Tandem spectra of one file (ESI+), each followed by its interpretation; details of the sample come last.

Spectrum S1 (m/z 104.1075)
104.107	100	precursor
100.025	1
87.045	7
86.061	5
74.061	1	C3H8NO+ (C2H6 lost)
69.034	2
60.082	33	C3H10N+ protonated trimethylamine
59.074	1
58.066	6	C3H8N+ dimethyliminium
56.050	1
Identity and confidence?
[M]+ of C5H14NO: Choline, C[N+](C)(C)CCO. (p = 0.92). CE 27.5.
Candidates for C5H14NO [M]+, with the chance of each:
92% Choline, C[N+](C)(C)CCO
8% none of these

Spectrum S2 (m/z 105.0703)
105.070	100	precursor
103.055	30
95.050	16
80.058	1
79.055	40	C6H7+ (C2H2 lost)
77.039	2	C6H5+ (C2H4 lost)
71.105	1
60.045	1
53.039	7	C4H5+ (C4H4 lost)
51.024	1
Identity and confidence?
Composition C8H9+; not identified further. (p = 1.00). CE 27.5.

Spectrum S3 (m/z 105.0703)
105.070	100	precursor
103.055	24
95.050	13
81.034	1
80.058	1
79.055	37	C6H7+ (C2H2 lost)
77.039	1
60.045	1
53.039	7	C4H5+ (C4H4 lost)
51.024	1
Identity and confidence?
Composition C8H9+; not identified further. (p = 1.00). CE 27.5.

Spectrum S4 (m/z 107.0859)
107.086	55	precursor
105.070	33
95.050	7
91.055	100	C7H7+ (CH4 lost)
80.050	16
79.055	36	C6H7+ (C2H4 lost)
67.055	5	C5H7+ (C3H4 lost)
67.043	5
65.039	11	C5H5+ (C3H6 lost)
53.039	6	C4H5+ (C4H6 lost)
What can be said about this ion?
Composition C8H11+; not identified further. (p = 1.00). CE 27.5.
Candidates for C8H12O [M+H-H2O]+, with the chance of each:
7% 2,5-dimethylcyclohexa-2,4-dien-1-ol, CC1=CC=C(C)C(O)C1
6% 1,5-dimethylcyclohexa-2,4-dien-1-ol, CC1=CC=CC(C)(O)C1
5% 1,4-dimethylcyclohexa-2,4-dien-1-ol, CC1=CCC(C)(O)C=C1
82% none of these

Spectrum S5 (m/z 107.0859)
107.086	45	precursor
105.070	29
95.050	17
92.063	6
91.055	100	C7H7+ (CH4 lost)
80.050	11
79.055	76	C6H7+ (C2H4 lost)
67.055	8	C5H7+ (C3H4 lost)
65.039	12	C5H5+ (C3H6 lost)
53.039	7	C4H5+ (C4H6 lost)
Identity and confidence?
Composition C8H11+; not identified further. (p = 1.00). CE 27.5.
Candidates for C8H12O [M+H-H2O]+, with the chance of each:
7% 2,5-dimethylcyclohexa-2,4-dien-1-ol, CC1=CC=C(C)C(O)C1
6% 1,5-dimethylcyclohexa-2,4-dien-1-ol, CC1=CC=CC(C)(O)C1
5% 1,4-dimethylcyclohexa-2,4-dien-1-ol, CC1=CCC(C)(O)C=C1
82% none of these

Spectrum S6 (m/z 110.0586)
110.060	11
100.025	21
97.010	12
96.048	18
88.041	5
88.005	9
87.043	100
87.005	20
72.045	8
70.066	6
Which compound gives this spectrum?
Not annotated. CE 27.5.

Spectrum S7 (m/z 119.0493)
119.049	30	precursor
117.070	8
103.055	3
92.058	3
92.050	2
91.055	100	C7H7+ (CO lost)
79.055	3
77.035	4
65.039	9	C5H5+ (C3H2O lost)
59.061	9
Identity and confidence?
Composition C8H7O+; not identified further. (p = 1.00). CE 27.5.

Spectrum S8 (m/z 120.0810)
120.081	100	precursor
118.066	1
104.058	1
103.055	41	C8H7+ (NH3 lost)
95.050	1
93.070	9	C7H9+ (HCN lost)
91.055	5	C7H7+ benzyl/tropylium
71.025	1
71.022	1
53.039	1	C4H5+ (C4H5N lost)
What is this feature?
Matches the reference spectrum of Phenylethanolamine. Formula C8H11NO, ion [M+H-H2O]+, structure NCC(O)c1ccccc1. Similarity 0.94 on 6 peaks. CE 27.5.

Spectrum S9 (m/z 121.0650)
121.065	100	precursor
105.045	4
104.058	3
103.055	66	C8H7+ (H2O lost)
95.050	33	C6H7O+ (C2H2 lost)
93.070	55	C7H9+ (CO lost)
91.055	51	C7H7+ (CH2O lost)
77.039	2
55.019	2
53.039	12	C4H5+ (C4H4O lost)
Annotation?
Composition C8H9O+; not identified further. (p = 1.00). CE 27.5.

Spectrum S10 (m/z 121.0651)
121.065	100	precursor
105.045	4
103.055	55	C8H7+ (H2O lost)
95.050	22	C6H7O+ (C2H2 lost)
93.070	46	C7H9+ (CO lost)
91.055	40	C7H7+ (CH2O lost)
77.039	2	C6H5+ (C2H4O lost)
55.019	2
53.040	12	C4H5+ (C4H4O lost)
51.024	1
Which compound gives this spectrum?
Composition C8H9O+; not identified further. (p = 1.00). CE 27.5.

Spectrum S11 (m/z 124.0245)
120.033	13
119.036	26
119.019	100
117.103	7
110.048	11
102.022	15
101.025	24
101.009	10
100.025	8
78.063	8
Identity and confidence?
No confident match or formula. CE 27.5.

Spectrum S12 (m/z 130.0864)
130.086	32	precursor
113.079	4
112.076	100	C6H10NO+ (H2O lost)
84.081	16	C5H10N+ (CH2O2 lost)
84.045	1
82.066	2
69.071	4
69.034	30	C4H5O+ (C2H7NO lost)
67.055	1
56.050	1
Identity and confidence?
Ion C6H12NO2+, likely [M+H]+ of C6H11NO2; structure open. Class: Pyrrolidines. (p = 0.94). CE 27.5.
Candidates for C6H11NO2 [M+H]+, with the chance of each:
50% 1-(2-Hydroxyethyl)pyrrolidin-2-one, O=C1CCCN1CCO
50% none of these

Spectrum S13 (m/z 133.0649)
133.065	100	precursor
131.049	2
115.055	3
106.074	3
105.070	85	C8H9+ (CO lost)
103.055	8	C8H7+ (CH2O lost)
95.050	2
91.055	3	C7H7+ (C2H2O lost)
79.055	10	C6H7+ (C3H2O lost)
55.019	3
Which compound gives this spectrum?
Composition C9H9O+; not identified further. (p = 1.00). CE 27.5.

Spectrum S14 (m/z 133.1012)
133.101	100	precursor
131.085	7
118.078	5	C9H10+•
117.070	5	C9H9+ (CH4 lost)
115.054	4
105.070	45	C8H9+ (C2H4 lost)
93.071	4	C7H9+ (C3H4 lost)
91.055	15	C7H7+ (C3H6 lost)
79.055	4	C6H7+ (C4H6 lost)
55.055	2	C4H7+ (C6H6 lost)
Best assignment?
Composition C10H13+; not identified further. (p = 1.00). CE 27.5.

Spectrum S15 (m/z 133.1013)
133.101	100	precursor
131.086	5
118.078	7	C9H10+•
117.070	4	C9H9+ (CH4 lost)
115.054	5
105.070	63	C8H9+ (C2H4 lost)
103.055	3	C8H7+ (C2H6 lost)
93.070	6	C7H9+ (C3H4 lost)
91.055	17	C7H7+ (C3H6 lost)
79.055	7	C6H7+ (C4H6 lost)
Identity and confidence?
Composition C10H13+; not identified further. Class: Benzene and substituted derivatives. (p = 1.00). CE 27.5.

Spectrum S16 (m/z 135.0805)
135.081	76	precursor
117.070	32	C9H9+ (H2O lost)
115.055	32
109.065	23	C7H9O+ (C2H2 lost)
107.086	90	C8H11+ (CO lost)
105.070	36	C8H9+ (CH2O lost)
93.070	23	C7H9+ (C2H2O lost)
91.055	100	C7H7+ (C2H4O lost)
79.055	61	C6H7+ (C3H4O lost)
69.034	19	C4H5O+ (C5H6 lost)
Annotation?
Composition C9H11O+; not identified further. (p = 1.00). CE 27.5.

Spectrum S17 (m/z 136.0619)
136.062	100	precursor
119.049	1
119.035	5	C5H3N4+ (NH3 lost)
95.086	1
94.040	2	C4H4N3+ (CH2N2 lost)
91.055	2
81.070	1
What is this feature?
Composition C5H6N5+; not identified further. (p = 1.00). CE 27.5.

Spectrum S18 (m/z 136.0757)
136.076	41	precursor
119.049	32	C8H7O+ (NH3 lost)
109.076	11
109.065	8	C7H9O+ (HCN lost)
96.069	9
95.086	22
93.070	8	C7H9+ (HNCO lost)
91.055	100	C7H7+ (CH3NO lost)
81.071	22	C6H9+ (C2HNO lost)
68.050	7	C4H6N+ (C4H4O lost)
What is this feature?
Composition C8H10NO+; not identified further. (p = 1.00). CE 27.5.

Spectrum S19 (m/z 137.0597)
137.060	60	precursor
119.049	38	C8H7O+ (H2O lost)
109.065	7	C7H9O+ (CO lost)
97.064	5
95.086	21
91.055	100	C7H7+ (CH2O2 lost)
81.071	24	C6H9+ (C2O2 lost)
79.055	5	C6H7+ (C2H2O2 lost)
67.055	9	C5H7+ (C3H2O2 lost)
65.039	7	C5H5+ (C3H4O2 lost)
Best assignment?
Composition C8H9O2+; not identified further. (p = 1.00). CE 27.5.
Candidates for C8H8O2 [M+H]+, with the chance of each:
10% 3-ethylcyclohexa-3,5-diene-1,2-dione, CCC1=CC=CC(=O)C1=O
6% 4-ethylcyclohexa-3,5-diene-1,2-dione, CCC1=CC(=O)C(=O)C=C1
4% CC(O)=C1C=CC=CC1=O
4% 2-hydroxy-3-methylcyclohepta-2,4,6-trien-1-one, Cc1ccccc(=O)c1O
76% none of these

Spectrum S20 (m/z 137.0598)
137.060	61	precursor
119.050	37	C8H7O+ (H2O lost)
110.072	7
109.065	9	C7H9O+ (CO lost)
97.064	7
95.086	37
91.055	100	C7H7+ (CH2O2 lost)
81.071	39	C6H9+ (C2O2 lost)
79.055	7	C6H7+ (C2H2O2 lost)
67.055	11	C5H7+ (C3H2O2 lost)
Best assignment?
Composition C8H9O2+; not identified further. (p = 1.00). CE 27.5.
Candidates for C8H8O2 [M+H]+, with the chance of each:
10% 3-ethylcyclohexa-3,5-diene-1,2-dione, CCC1=CC=CC(=O)C1=O
6% 4-ethylcyclohexa-3,5-diene-1,2-dione, CCC1=CC(=O)C(=O)C=C1
4% CC(O)=C1C=CC=CC1=O
4% 2-hydroxy-3-methylcyclohepta-2,4,6-trien-1-one, Cc1ccccc(=O)c1O
76% none of these

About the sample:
Source given for the study: Musa balbisiana
MS platform: Q Exactive
Title: Reference metabolome of Musa balbisiana, several tissues, redundant spectra removed
